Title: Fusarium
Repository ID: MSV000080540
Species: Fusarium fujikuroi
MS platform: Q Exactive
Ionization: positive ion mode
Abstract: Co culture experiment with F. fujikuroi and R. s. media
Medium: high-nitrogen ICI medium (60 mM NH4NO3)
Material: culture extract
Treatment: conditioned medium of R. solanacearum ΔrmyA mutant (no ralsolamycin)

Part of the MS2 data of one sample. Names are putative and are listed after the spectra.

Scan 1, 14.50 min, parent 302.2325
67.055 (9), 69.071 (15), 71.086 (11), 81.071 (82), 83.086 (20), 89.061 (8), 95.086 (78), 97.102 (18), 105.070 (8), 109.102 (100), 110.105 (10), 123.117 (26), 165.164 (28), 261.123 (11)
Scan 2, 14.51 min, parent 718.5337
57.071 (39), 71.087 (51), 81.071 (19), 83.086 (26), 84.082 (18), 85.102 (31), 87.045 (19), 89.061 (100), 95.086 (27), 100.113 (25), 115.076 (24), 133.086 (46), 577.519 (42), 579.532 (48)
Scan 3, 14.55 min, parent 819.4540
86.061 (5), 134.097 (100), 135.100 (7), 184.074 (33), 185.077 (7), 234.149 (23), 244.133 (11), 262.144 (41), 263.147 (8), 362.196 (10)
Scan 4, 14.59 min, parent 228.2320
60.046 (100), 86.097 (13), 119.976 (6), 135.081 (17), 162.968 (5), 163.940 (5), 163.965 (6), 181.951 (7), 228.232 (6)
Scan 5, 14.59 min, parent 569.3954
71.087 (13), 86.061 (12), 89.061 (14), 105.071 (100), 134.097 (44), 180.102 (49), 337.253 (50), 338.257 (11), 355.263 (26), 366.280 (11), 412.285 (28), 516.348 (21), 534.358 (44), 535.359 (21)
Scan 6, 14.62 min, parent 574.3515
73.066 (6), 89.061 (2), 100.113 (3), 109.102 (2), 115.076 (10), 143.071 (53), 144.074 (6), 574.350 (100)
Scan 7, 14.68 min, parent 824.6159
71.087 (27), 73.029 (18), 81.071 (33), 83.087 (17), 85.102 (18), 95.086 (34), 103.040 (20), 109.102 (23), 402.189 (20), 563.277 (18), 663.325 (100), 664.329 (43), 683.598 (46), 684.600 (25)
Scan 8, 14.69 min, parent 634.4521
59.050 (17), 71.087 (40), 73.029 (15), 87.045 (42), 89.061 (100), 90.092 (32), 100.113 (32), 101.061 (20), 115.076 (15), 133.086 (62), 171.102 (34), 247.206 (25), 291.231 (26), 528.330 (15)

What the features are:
1 (302.2325): Likely formula C16H28O4 ([M+NH4]+, ion C16H32NO4+).
2 (718.5337): Fragment formulas: 577.519 C37H69O4+, 85.102 C6H13+, 71.087 C5H11+, 57.071 C4H9+. The ion is best explained as C39H77NO8P+.
3 (819.4540): Unassigned.
4 (228.2320): Likely formula C14H29NO ([M+H]+, ion C14H30NO+).
5 (569.3954): Main product ions: 337.253 C24H33O+, 105.071 C8H9+. Likely formula C34H49NO5 ([M+NH4]+, ion C34H53N2O5+). Confidence 0.99.
6 (574.3515): Likely formula C34H49NO5 ([M+Na]+, ion C34H49NNaO5+). Another ion of the same compound would help confirm this.
7 (824.6159): Main product ions: 683.598 C45H79O4+, 95.086 C7H11+, 81.071 C6H9+. phosphatidylethanolamine; PE 42:4; C47H86NO8P; [M+H]+.
8 (634.4521): Ion formula C33H64NO10+; adduct and structure open.
